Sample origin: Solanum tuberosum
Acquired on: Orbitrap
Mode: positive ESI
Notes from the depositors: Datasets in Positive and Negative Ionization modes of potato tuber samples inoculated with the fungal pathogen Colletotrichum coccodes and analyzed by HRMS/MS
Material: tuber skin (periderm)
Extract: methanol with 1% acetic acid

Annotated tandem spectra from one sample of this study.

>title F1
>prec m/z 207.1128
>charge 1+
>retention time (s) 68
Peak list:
70.066[30%](C4H8N+) 82.066[17%](C5H8N+)
161.096[5%] 179.118[100%](C10H15N2O+ (loss of CO))
207.114[17%](C11H15N2O2+ precursor)
$$$$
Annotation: The ion is C11H15N2O2+. Confidence 1.00.

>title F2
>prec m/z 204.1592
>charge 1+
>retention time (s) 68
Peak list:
55.055[8%](C4H7+) 60.045[51%](C2H6NO+)
69.034[8%](C4H5O+) 83.086[34%](C6H11+)
85.029[15%](C4H5O2+) 86.061[6%](C4H8NO+)
87.044[17%](C4H7O2+) 96.045[5%](C5H6NO+)
97.029[6%](C5H5O2+) 100.112[12%](C6H14N+)
118.123[100%](C6H16NO+ (loss of C4H6O2)) 126.055[5%]
186.149[9%](C10H20NO2+ (loss of H2O)) 204.158[20%](C10H22NO3+ precursor)
$$$$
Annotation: The ion is C10H22NO3+. Confidence 0.99.

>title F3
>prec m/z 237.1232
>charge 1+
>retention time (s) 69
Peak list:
82.066[100%](C5H8N+) 100.076[31%](C5H10NO+)
191.118[11%](C11H15N2O+ (loss of CH2O2)) 209.128[80%](C11H17N2O2+ (loss of CO))
237.124[8%](C12H17N2O3+ precursor)
$$$$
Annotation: The ion is C12H17N2O3+. Confidence 0.99.

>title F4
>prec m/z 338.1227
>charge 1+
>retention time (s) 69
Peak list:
74.024[6%](C2H4NO2+) 189.055[10%](C11H9O3+)
205.049[18%](C11H9O4+) 213.054[5%](C13H9O3+)
216.103[5%](C13H14NO2+) 219.065[4%](C12H11O4+)
229.086[8%](C14H13O3+) 230.081[4%](C13H12NO3+)
231.065[11%](C13H11O4+) 238.086[4%](C15H12NO2+)
256.097[6%](C15H14NO3+ (loss of CH6O4)) 259.095[9%](C15H15O4+ (loss of CH5NO3))
274.107[9%](C15H16NO4+ (loss of CH2O2 + H2O)) 284.092[9%](C16H14NO4+ (loss of 3 H2O))
302.102[31%](C16H16NO5+ (loss of 2 H2O)) 320.112[100%](C16H18NO6+ (loss of H2O))
338.123[52%](C16H20NO7+ precursor)
$$$$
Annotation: Likely formula C16H19NO7 ([M+H]+, ion C16H20NO7+). Confidence 0.97.

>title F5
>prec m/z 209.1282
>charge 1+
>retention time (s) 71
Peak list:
72.081[9%](C4H10N+) 82.066[100%](C5H8N+)
84.081[7%](C5H10N+) 125.071[7%](C6H9N2O+ (loss of C5H8O))
153.139[5%](C9H17N2+ (loss of C2O2)) 181.133[48%](C10H17N2O+ (loss of CO))
209.128[18%](C11H17N2O2+ precursor)
$$$$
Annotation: The ion is C11H17N2O2+. Confidence 0.99. Possibly an in-source product of F3.

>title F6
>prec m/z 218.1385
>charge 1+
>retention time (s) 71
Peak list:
55.055[26%](C4H7+) 72.045[8%](C3H6NO+)
83.086[70%](C6H11+) 86.060[20%](C4H8NO+)
86.097[60%](C5H12N+) 100.040[100%](C4H6NO2+)
100.112[12%](C6H14N+) 101.023[35%](C4H5O3+)
104.035[16%](C3H6NO3+) 116.034[19%](C4H6NO3+)
118.123[53%](C6H16NO+) 128.951[10%]
172.097[70%](C8H14NO3+ (loss of C2H6O)) 182.117[15%](C10H16NO2+ (loss of 2 H2O))
187.854[9%] 194.982[12%]
200.128[80%](C10H18NO3+ (loss of H2O)) 200.144[35%]
$$$$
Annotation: The ion is C10H20NO4+. Confidence 1.00.

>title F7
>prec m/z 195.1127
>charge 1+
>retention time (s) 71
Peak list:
123.092[22%](C7H11N2+ (loss of C3H4O2)) 149.107[100%](C9H13N2+ (loss of CH2O2))
163.039[6%] 177.102[42%](C10H13N2O+ (loss of H2O))
195.112[58%](C10H15N2O2+ precursor)
$$$$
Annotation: The ion is C10H15N2O2+. Confidence 0.99.

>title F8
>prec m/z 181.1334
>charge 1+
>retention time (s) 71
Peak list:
72.081[7%](C4H10N+) 82.066[100%](C5H8N+ (loss of C5H9NO))
84.081[4%](C5H10N+ (loss of C5H7NO)) 111.968[16%]
121.101[4%](C9H13+ (loss of CH4N2O)) 129.979[13%]
153.139[5%](C9H17N2+ (loss of CO)) 157.973[6%]
181.133[26%](C10H17N2O+ precursor)
$$$$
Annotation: The ion is C10H17N2O+. Confidence 1.00.
